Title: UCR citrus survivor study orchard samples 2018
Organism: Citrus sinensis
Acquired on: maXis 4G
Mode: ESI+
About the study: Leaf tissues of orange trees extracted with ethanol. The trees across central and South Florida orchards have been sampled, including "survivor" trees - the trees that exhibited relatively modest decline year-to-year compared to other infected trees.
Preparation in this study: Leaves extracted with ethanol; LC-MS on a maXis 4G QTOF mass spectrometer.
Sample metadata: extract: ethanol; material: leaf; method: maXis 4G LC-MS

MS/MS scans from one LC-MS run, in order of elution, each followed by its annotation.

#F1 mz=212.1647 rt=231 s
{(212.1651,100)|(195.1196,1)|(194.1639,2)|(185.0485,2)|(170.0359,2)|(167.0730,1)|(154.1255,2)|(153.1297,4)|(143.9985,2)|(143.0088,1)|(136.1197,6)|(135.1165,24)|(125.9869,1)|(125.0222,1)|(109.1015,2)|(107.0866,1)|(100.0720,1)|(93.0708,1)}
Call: Composition C12H22NO2+; not identified further. Confidence 0.98.
Annotated peaks: 212.1651 = C12H22NO2+ (precursor) | 135.1165 = C10H15+ (C2H7NO2 lost) | 109.1015 = C8H13+ | 107.0866 = C8H11+ | 93.0708 = C7H9+

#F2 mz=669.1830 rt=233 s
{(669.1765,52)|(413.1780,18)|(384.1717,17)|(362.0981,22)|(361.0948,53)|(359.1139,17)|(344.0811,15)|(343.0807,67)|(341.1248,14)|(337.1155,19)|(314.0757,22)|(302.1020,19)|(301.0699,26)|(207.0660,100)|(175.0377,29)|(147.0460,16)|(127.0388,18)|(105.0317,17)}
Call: Unassigned.

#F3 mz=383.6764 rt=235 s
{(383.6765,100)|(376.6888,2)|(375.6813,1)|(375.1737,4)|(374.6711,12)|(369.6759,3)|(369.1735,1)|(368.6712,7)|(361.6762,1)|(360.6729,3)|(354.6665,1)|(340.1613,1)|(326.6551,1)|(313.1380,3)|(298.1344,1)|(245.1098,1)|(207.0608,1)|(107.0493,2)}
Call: Unassigned.

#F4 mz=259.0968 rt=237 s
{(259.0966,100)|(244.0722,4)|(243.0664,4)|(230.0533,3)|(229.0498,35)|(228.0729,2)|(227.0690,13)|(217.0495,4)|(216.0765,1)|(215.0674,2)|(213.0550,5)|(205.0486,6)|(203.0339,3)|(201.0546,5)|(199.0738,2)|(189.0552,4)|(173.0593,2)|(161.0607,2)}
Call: C15H15O4+; most likely C15H14O4 as [M+H]+. No structure assigned. Class: Coumarins and derivatives. Confidence 0.91.
Annotated peaks: 259.0966 = C15H15O4+ (precursor) | 229.0498 = C13H9O4+ (C2H6 lost) | 217.0495 = C12H9O4+ (C3H6 lost) | 213.0550 = C13H9O3+ (C2H6O lost) | 203.0339 = C11H7O4+ (C4H8 lost) | 201.0546 = C12H9O3+ (C3H6O lost) | 189.0552 = C11H9O3+ (C4H6O lost) | 173.0593 = C11H9O2+ (C4H6O2 lost) | 161.0607 = C10H9O2+ (C5H6O2 lost)
Candidates for C15H14O4 [M+H]+, with the chance of each: Xanthoxyletin, COc1c2c(cc3oc(=O)ccc13)OC(C)(C)C=C2: 0.24 | 5-Methoxyseselin, COc1cc2c(c3oc(=O)ccc13)C=CC(C)(C)O2: 0.07 | not listed: 0.69

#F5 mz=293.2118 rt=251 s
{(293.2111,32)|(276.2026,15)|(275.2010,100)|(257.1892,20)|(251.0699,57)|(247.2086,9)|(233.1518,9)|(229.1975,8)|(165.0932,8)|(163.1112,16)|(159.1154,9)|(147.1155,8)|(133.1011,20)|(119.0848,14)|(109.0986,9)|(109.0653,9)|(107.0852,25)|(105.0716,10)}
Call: Composition C18H29O3+; not identified further. Confidence 1.00.
Annotated peaks: 293.2111 = C18H29O3+ (precursor) | 275.2010 = C18H27O2+ (H2O lost) | 257.1892 = C18H25O+ (2 H2O lost) | 163.1112 = C11H15O+ | 133.1011 = C10H13+ | 119.0848 = C9H11+ | 109.0653 = C7H9O+ | 107.0852 = C8H11+

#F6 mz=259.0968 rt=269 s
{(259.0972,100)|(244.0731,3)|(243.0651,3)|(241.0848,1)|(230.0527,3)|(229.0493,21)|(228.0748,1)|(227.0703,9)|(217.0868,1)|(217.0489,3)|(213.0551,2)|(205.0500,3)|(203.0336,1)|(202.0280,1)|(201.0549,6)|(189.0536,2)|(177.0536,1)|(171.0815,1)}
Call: C15H15O4+; most likely C15H14O4 as [M+H]+. No structure assigned. Confidence 0.91.
Annotated peaks: 259.0972 = C15H15O4+ (precursor) | 244.0731 = C14H12O4+• | 243.0651 = C14H11O4+ (CH4 lost) | 229.0493 = C13H9O4+ (C2H6 lost) | 227.0703 = C14H11O3+ (CH4O lost) | 217.0868 = C13H13O3+ (C2H2O lost) | 217.0489 = C12H9O4+ (C3H6 lost) | 213.0551 = C13H9O3+ (C2H6O lost) | 205.0500 = C11H9O4+ (C4H6 lost) | 203.0336 = C11H7O4+ (C4H8 lost) | 201.0549 = C12H9O3+ (C3H6O lost) | 171.0815 = C12H11O+ (C3H4O3 lost)
Candidates for C15H14O4 [M+H]+, with the chance of each: Xanthoxyletin, COc1c2c(cc3oc(=O)ccc13)OC(C)(C)C=C2: 0.24 | 5-Methoxyseselin, COc1cc2c(c3oc(=O)ccc13)C=CC(C)(C)O2: 0.07 | not listed: 0.69

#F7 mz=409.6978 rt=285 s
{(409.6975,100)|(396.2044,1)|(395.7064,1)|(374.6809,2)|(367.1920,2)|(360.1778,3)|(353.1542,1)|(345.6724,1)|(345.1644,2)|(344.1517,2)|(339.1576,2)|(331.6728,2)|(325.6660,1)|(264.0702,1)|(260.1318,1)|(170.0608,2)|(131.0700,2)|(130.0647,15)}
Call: Unassigned.

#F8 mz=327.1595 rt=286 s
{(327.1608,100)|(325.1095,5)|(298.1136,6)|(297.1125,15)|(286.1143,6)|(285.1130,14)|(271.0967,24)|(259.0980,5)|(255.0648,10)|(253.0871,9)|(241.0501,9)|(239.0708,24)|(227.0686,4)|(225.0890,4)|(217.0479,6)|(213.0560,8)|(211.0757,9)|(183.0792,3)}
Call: C20H23O4+; most likely C20H22O4 as [M+H]+. No structure assigned. Confidence 0.96.
Annotated peaks: 327.1608 = C20H23O4+ (precursor) | 297.1125 = C18H17O4+ (C2H6 lost) | 285.1130 = C17H17O4+ (C3H6 lost) | 271.0967 = C16H15O4+ (C4H8 lost) | 255.0648 = C15H11O4+ (C5H12 lost) | 253.0871 = C16H13O3+ (C4H10O lost) | 241.0501 = C14H9O4+ (C6H14 lost) | 239.0708 = C15H11O3+ (C5H12O lost) | 211.0757 = C14H11O2+
Candidates for C20H22O4 [M+H]+, with the chance of each: Dentatin, C=CC(C)(C)c1c2c(c(OC)c3ccc(=O)oc13)C=CC(C)(C)O2: 0.29 | C=CC(C)(C)c1c(OC)c2c(c3ccc(=O)oc13)OC(C)(C)C=C2: 0.17 | not listed: 0.54

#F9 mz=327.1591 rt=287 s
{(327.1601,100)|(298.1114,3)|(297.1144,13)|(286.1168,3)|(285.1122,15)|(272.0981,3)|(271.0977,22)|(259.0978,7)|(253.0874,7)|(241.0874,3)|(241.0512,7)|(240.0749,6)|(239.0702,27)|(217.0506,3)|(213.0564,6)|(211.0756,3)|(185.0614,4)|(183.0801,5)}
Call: C20H23O4+; most likely C20H22O4 as [M+H]+. No structure assigned. Confidence 0.96.
Annotated peaks: 327.1601 = C20H23O4+ (precursor) | 285.1122 = C17H17O4+ (C3H6 lost) | 271.0977 = C16H15O4+ (C4H8 lost) | 239.0702 = C15H11O3+ (C5H12O lost) | 217.0506 = C12H9O4+ | 211.0756 = C14H11O2+ | 183.0801 = C13H11O+
Candidates for C20H22O4 [M+H]+, with the chance of each: Dentatin, C=CC(C)(C)c1c2c(c(OC)c3ccc(=O)oc13)C=CC(C)(C)O2: 0.29 | C=CC(C)(C)c1c(OC)c2c(c3ccc(=O)oc13)OC(C)(C)C=C2: 0.17 | not listed: 0.54

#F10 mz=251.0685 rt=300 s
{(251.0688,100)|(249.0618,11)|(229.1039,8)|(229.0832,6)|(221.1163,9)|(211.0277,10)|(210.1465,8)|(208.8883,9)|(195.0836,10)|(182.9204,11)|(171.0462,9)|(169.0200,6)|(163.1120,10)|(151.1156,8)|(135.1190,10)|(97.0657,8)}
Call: Not annotated.

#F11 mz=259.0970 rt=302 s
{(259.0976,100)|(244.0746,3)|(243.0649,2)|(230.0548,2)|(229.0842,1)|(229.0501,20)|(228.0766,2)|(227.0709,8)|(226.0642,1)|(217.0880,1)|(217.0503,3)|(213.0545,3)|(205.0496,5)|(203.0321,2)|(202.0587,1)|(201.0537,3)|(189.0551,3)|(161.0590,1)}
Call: C15H15O4+; most likely C15H14O4 as [M+H]+. No structure assigned. Confidence 0.91.
Annotated peaks: 259.0976 = C15H15O4+ (precursor) | 243.0649 = C14H11O4+ (CH4 lost) | 229.0501 = C13H9O4+ (C2H6 lost) | 227.0709 = C14H11O3+ (CH4O lost) | 217.0503 = C12H9O4+ (C3H6 lost) | 213.0545 = C13H9O3+ (C2H6O lost) | 205.0496 = C11H9O4+ (C4H6 lost) | 189.0551 = C11H9O3+ (C4H6O lost) | 161.0590 = C10H9O2+ (C5H6O2 lost)
Candidates for C15H14O4 [M+H]+, with the chance of each: Xanthoxyletin, COc1c2c(cc3oc(=O)ccc13)OC(C)(C)C=C2: 0.24 | 5-Methoxyseselin, COc1cc2c(c3oc(=O)ccc13)C=CC(C)(C)O2: 0.07 | not listed: 0.69

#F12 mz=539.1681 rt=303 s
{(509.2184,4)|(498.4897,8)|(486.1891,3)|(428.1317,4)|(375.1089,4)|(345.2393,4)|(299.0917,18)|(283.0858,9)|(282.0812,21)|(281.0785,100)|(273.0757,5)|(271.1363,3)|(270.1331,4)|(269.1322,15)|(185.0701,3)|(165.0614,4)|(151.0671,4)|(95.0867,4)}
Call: Composition C30H28NaO8+; not identified further. Confidence 0.96.
Annotated peaks: 299.0917 = C17H15O5+ | 281.0785 = C15H14NaO4+ | 273.0757 = C15H13O5+ | 269.1322 = C21H17+

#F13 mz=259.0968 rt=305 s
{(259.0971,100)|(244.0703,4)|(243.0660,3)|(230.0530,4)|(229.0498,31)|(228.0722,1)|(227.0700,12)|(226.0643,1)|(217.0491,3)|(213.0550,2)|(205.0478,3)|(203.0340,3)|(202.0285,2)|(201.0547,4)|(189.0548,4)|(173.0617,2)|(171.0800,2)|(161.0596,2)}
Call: Composition C15H15O4+; not identified further. Class: Coumarins and derivatives. Confidence 1.00.
Annotated peaks: 259.0971 = C15H15O4+ (precursor) | 243.0660 = C14H11O4+ (CH4 lost) | 229.0498 = C13H9O4+ (C2H6 lost) | 227.0700 = C14H11O3+ (CH4O lost) | 217.0491 = C12H9O4+ (C3H6 lost) | 213.0550 = C13H9O3+ (C2H6O lost) | 203.0340 = C11H7O4+ (C4H8 lost) | 201.0547 = C12H9O3+ (C3H6O lost) | 189.0548 = C11H9O3+ (C4H6O lost) | 171.0800 = C12H11O+ (C3H4O3 lost) | 161.0596 = C10H9O2+ (C5H6O2 lost)

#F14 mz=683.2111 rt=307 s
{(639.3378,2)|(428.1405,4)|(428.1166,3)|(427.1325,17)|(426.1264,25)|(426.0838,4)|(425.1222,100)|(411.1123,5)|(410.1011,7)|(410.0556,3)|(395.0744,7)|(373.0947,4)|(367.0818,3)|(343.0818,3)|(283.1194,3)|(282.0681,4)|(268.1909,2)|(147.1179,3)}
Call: Not annotated.

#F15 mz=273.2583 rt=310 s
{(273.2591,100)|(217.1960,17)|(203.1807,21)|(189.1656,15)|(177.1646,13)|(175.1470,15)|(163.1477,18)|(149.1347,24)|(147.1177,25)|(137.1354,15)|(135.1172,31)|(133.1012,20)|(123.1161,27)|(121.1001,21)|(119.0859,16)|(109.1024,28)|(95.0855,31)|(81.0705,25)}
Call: Composition C20H33+; not identified further. Confidence 1.00.
Annotated peaks: 273.2591 = C20H33+ (precursor) | 217.1960 = C16H25+ (C4H8 lost) | 177.1646 = C13H21+ (C7H12 lost) | 163.1477 = C12H19+ | 147.1177 = C11H15+ | 135.1172 = C10H15+ | 133.1012 = C10H13+ | 123.1161 = C9H15+ | 119.0859 = C9H11+ | 95.0855 = C7H11+ | 81.0705 = C6H9+

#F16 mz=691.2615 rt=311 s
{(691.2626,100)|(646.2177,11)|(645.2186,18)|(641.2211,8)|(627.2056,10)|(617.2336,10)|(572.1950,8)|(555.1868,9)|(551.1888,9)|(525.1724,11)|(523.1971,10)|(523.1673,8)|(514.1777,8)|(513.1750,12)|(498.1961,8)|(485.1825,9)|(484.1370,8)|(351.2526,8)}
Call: Level 4: C34H33F3N8O5 | [M+H]+.
Annotated peaks: 691.2626 = C34H34F3N8O5+ (precursor) | 646.2177 = C33H29F3N6O5+• | 645.2186 = C32H28F3N8O4+ (C2H6O lost) | 641.2211 = C33H28F3N8O3+ (CH6O2 lost) | 627.2056 = C32H26F3N8O3+ (C2H8O2 lost) | 617.2336 = C32H31F2N6O5+ (C2H3FN2 lost)

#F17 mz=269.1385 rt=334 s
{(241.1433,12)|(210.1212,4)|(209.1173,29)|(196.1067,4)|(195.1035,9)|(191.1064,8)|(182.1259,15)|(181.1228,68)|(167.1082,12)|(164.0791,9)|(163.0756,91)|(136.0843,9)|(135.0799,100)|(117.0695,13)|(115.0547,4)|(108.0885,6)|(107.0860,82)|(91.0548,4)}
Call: Composition C14H21O5+; not identified further. Confidence 1.00.
Annotated peaks: 241.1433 = C13H21O4+ (CO lost) | 209.1173 = C12H17O3+ (C2H4O2 lost) | 191.1064 = C12H15O2+ (C2H6O3 lost) | 181.1228 = C11H17O2+ (C3H4O3 lost) | 163.0756 = C10H11O2+ | 135.0799 = C9H11O+ | 117.0695 = C9H9+ | 107.0860 = C8H11+ | 91.0548 = C7H7+

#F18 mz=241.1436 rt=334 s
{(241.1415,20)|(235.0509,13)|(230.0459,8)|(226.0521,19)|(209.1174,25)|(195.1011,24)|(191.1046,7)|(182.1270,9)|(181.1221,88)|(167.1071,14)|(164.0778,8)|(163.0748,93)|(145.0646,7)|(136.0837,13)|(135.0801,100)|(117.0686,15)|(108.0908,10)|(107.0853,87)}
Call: C13H21O4+; most likely C13H20O4 as [M+H]+. No structure assigned. Confidence 0.94.
Annotated peaks: 241.1415 = C13H21O4+ (precursor) | 209.1174 = C12H17O3+ (CH4O lost) | 195.1011 = C11H15O3+ (C2H6O lost) | 181.1221 = C11H17O2+ (C2H4O2 lost) | 167.1071 = C10H15O2+ (C3H6O2 lost) | 163.0748 = C10H11O2+ (C3H10O2 lost) | 145.0646 = C10H9O+ (C3H12O3 lost) | 135.0801 = C9H11O+ | 107.0853 = C8H11+

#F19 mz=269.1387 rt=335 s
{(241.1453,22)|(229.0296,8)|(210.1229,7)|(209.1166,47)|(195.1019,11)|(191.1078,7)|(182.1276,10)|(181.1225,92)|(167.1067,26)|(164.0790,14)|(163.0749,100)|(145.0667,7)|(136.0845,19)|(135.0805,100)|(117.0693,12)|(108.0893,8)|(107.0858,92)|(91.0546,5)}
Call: Composition C14H21O5+; not identified further. Confidence 1.00.
Annotated peaks: 209.1166 = C12H17O3+ (C2H4O2 lost) | 195.1019 = C11H15O3+ (C3H6O2 lost) | 181.1225 = C11H17O2+ (C3H4O3 lost) | 167.1067 = C10H15O2+ | 163.0749 = C10H11O2+ | 135.0805 = C9H11O+ | 117.0693 = C9H9+ | 107.0858 = C8H11+ | 91.0546 = C7H7+

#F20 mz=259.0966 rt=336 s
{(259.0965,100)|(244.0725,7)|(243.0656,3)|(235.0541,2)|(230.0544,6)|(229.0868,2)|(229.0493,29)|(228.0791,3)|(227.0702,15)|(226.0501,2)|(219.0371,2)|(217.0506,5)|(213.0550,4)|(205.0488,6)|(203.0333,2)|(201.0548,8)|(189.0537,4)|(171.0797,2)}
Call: C15H15O4+; most likely C15H14O4 as [M+H]+. No structure assigned. Class: Coumarins and derivatives. Confidence 0.89.
Annotated peaks: 259.0965 = C15H15O4+ (precursor) | 244.0725 = C14H12O4+• | 243.0656 = C14H11O4+ (CH4 lost) | 229.0868 = C14H13O3+ (CH2O lost) | 229.0493 = C13H9O4+ (C2H6 lost) | 227.0702 = C14H11O3+ (CH4O lost) | 217.0506 = C12H9O4+ (C3H6 lost) | 213.0550 = C13H9O3+ (C2H6O lost) | 205.0488 = C11H9O4+ (C4H6 lost) | 203.0333 = C11H7O4+ (C4H8 lost) | 201.0548 = C12H9O3+ (C3H6O lost) | 171.0797 = C12H11O+ (C3H4O3 lost)
Candidates for C15H14O4 [M+H]+, with the chance of each: Xanthoxyletin, COc1c2c(cc3oc(=O)ccc13)OC(C)(C)C=C2: 0.24 | 5-Methoxyseselin, COc1cc2c(c3oc(=O)ccc13)C=CC(C)(C)O2: 0.07 | not listed: 0.69

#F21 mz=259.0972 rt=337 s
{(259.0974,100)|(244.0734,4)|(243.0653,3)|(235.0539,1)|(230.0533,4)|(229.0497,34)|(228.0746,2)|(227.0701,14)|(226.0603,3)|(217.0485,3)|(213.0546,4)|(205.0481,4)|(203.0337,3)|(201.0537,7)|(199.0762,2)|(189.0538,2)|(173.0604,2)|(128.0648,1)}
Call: C15H15O4+; most likely C15H14O4 as [M+H]+. No structure assigned. Class: Coumarins and derivatives. Confidence 0.90.
Annotated peaks: 259.0974 = C15H15O4+ (precursor) | 244.0734 = C14H12O4+• | 243.0653 = C14H11O4+ (CH4 lost) | 229.0497 = C13H9O4+ (C2H6 lost) | 227.0701 = C14H11O3+ (CH4O lost) | 213.0546 = C13H9O3+ (C2H6O lost) | 203.0337 = C11H7O4+ (C4H8 lost) | 199.0762 = C13H11O2+ (C2H4O2 lost) | 189.0538 = C11H9O3+ (C4H6O lost) | 173.0604 = C11H9O2+ (C4H6O2 lost)
Candidates for C15H14O4 [M+H]+, with the chance of each: Xanthoxyletin, COc1c2c(cc3oc(=O)ccc13)OC(C)(C)C=C2: 0.24 | 5-Methoxyseselin, COc1cc2c(c3oc(=O)ccc13)C=CC(C)(C)O2: 0.07 | not listed: 0.69

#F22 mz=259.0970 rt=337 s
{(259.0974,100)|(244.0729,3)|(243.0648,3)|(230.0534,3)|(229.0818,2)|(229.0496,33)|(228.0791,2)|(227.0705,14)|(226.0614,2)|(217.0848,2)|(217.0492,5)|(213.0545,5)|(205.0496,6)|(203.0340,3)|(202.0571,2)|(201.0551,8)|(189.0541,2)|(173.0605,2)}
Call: C15H15O4+; most likely C15H14O4 as [M+H]+. No structure assigned. Confidence 0.90.
Annotated peaks: 259.0974 = C15H15O4+ (precursor) | 243.0648 = C14H11O4+ (CH4 lost) | 229.0496 = C13H9O4+ (C2H6 lost) | 227.0705 = C14H11O3+ (CH4O lost) | 217.0492 = C12H9O4+ (C3H6 lost) | 213.0545 = C13H9O3+ (C2H6O lost) | 205.0496 = C11H9O4+ (C4H6 lost) | 203.0340 = C11H7O4+ (C4H8 lost) | 201.0551 = C12H9O3+ (C3H6O lost) | 189.0541 = C11H9O3+ (C4H6O lost) | 173.0605 = C11H9O2+ (C4H6O2 lost)
Candidates for C15H14O4 [M+H]+, with the chance of each: Xanthoxyletin, COc1c2c(cc3oc(=O)ccc13)OC(C)(C)C=C2: 0.24 | 5-Methoxyseselin, COc1cc2c(c3oc(=O)ccc13)C=CC(C)(C)O2: 0.07 | not listed: 0.69

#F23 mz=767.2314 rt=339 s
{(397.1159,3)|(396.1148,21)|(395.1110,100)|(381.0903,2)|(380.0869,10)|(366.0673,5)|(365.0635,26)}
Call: Composition C40H40NaO14+; not identified further. Class: Flavonoids. Confidence 1.00.
Annotated peaks: 395.1110 = C20H20NaO7+ | 380.0869 = C19H17NaO7+• | 365.0635 = C18H14NaO7+

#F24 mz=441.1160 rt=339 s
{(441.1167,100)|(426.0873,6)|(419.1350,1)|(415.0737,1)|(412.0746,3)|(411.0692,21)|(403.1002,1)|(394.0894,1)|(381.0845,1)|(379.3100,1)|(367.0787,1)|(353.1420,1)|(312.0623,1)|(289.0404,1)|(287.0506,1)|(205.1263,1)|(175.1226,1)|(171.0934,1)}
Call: C21H22NaO9+; most likely C21H22O9 as [M+Na]+. No structure assigned. Confidence 0.91.
Annotated peaks: 441.1167 = C21H22NaO9+ (precursor) | 411.0692 = C19H16NaO9+ (C2H6 lost) | 403.1002 = C18H20NaO9+ (C3H2 lost) | 367.0787 = C18H16NaO7+ (C3H6O2 lost)

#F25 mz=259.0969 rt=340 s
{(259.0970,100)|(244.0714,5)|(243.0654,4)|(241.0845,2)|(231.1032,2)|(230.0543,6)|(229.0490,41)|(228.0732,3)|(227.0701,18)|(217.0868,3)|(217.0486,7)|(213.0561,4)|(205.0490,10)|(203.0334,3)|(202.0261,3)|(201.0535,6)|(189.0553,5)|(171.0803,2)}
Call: C15H15O4+; most likely C15H14O4 as [M+H]+. No structure assigned. Confidence 0.91.
Annotated peaks: 259.0970 = C15H15O4+ (precursor) | 243.0654 = C14H11O4+ (CH4 lost) | 229.0490 = C13H9O4+ (C2H6 lost) | 227.0701 = C14H11O3+ (CH4O lost) | 217.0868 = C13H13O3+ (C2H2O lost) | 205.0490 = C11H9O4+ (C4H6 lost) | 203.0334 = C11H7O4+ (C4H8 lost) | 189.0553 = C11H9O3+ (C4H6O lost) | 171.0803 = C12H11O+ (C3H4O3 lost)
Candidates for C15H14O4 [M+H]+, with the chance of each: Xanthoxyletin, COc1c2c(cc3oc(=O)ccc13)OC(C)(C)C=C2: 0.24 | 5-Methoxyseselin, COc1cc2c(c3oc(=O)ccc13)C=CC(C)(C)O2: 0.07 | not listed: 0.69

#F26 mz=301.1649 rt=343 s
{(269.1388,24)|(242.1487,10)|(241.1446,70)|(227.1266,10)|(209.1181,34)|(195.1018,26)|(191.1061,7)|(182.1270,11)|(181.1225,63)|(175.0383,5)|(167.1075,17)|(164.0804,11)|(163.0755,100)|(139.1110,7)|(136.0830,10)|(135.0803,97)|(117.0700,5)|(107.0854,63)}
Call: C15H25O6+; most likely C15H24O6 as [M+H]+. No structure assigned. Confidence 0.97.
Annotated peaks: 269.1388 = C14H21O5+ (CH4O lost) | 241.1446 = C13H21O4+ (C2H4O2 lost) | 209.1181 = C12H17O3+ (C3H8O3 lost) | 195.1018 = C11H15O3+ | 191.1061 = C12H15O2+ | 181.1225 = C11H17O2+ | 167.1075 = C10H15O2+ | 163.0755 = C10H11O2+ | 139.1110 = C9H15O+ | 135.0803 = C9H11O+ | 117.0700 = C9H9+ | 107.0854 = C8H11+

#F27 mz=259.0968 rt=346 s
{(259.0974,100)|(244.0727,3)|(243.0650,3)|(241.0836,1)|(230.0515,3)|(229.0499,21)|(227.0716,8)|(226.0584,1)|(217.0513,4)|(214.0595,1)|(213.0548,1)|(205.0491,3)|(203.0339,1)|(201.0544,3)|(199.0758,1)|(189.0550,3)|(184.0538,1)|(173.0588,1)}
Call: C15H15O4+; most likely C15H14O4 as [M+H]+. No structure assigned. Confidence 0.91.
Annotated peaks: 259.0974 = C15H15O4+ (precursor) | 244.0727 = C14H12O4+• | 243.0650 = C14H11O4+ (CH4 lost) | 229.0499 = C13H9O4+ (C2H6 lost) | 213.0548 = C13H9O3+ (C2H6O lost) | 205.0491 = C11H9O4+ (C4H6 lost) | 203.0339 = C11H7O4+ (C4H8 lost) | 201.0544 = C12H9O3+ (C3H6O lost) | 199.0758 = C13H11O2+ (C2H4O2 lost) | 189.0550 = C11H9O3+ (C4H6O lost)
Candidates for C15H14O4 [M+H]+, with the chance of each: Xanthoxyletin, COc1c2c(cc3oc(=O)ccc13)OC(C)(C)C=C2: 0.24 | 5-Methoxyseselin, COc1cc2c(c3oc(=O)ccc13)C=CC(C)(C)O2: 0.07 | not listed: 0.69

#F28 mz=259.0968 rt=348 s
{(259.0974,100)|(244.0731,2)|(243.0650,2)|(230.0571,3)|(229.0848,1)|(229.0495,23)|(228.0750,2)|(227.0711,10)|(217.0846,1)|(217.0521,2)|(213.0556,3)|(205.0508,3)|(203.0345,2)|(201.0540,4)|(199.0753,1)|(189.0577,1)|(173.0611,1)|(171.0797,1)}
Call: C15H15O4+; most likely C15H14O4 as [M+H]+. No structure assigned. Class: Coumarins and derivatives. Confidence 0.90.
Annotated peaks: 259.0974 = C15H15O4+ (precursor) | 244.0731 = C14H12O4+• | 243.0650 = C14H11O4+ (CH4 lost) | 230.0571 = C13H10O4+• | 229.0495 = C13H9O4+ (C2H6 lost) | 227.0711 = C14H11O3+ (CH4O lost) | 213.0556 = C13H9O3+ (C2H6O lost) | 203.0345 = C11H7O4+ (C4H8 lost) | 201.0540 = C12H9O3+ (C3H6O lost) | 199.0753 = C13H11O2+ (C2H4O2 lost) | 171.0797 = C12H11O+ (C3H4O3 lost)
Candidates for C15H14O4 [M+H]+, with the chance of each: Xanthoxyletin, COc1c2c(cc3oc(=O)ccc13)OC(C)(C)C=C2: 0.24 | 5-Methoxyseselin, COc1cc2c(c3oc(=O)ccc13)C=CC(C)(C)O2: 0.07 | not listed: 0.69

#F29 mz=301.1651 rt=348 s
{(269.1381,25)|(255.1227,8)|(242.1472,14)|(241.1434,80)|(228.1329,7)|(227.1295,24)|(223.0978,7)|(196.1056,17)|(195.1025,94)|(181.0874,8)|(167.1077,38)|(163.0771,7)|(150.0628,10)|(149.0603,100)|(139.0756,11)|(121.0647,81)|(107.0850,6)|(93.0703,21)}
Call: C15H25O6+; most likely C15H24O6 as [M+H]+. No structure assigned. Confidence 0.98.
Annotated peaks: 269.1381 = C14H21O5+ (CH4O lost) | 255.1227 = C13H19O5+ (C2H6O lost) | 241.1434 = C13H21O4+ (C2H4O2 lost) | 195.1025 = C11H15O3+ | 167.1077 = C10H15O2+ | 149.0603 = C9H9O2+ | 139.0756 = C8H11O2+ | 121.0647 = C8H9O+ | 107.0850 = C8H11+ | 93.0703 = C7H9+
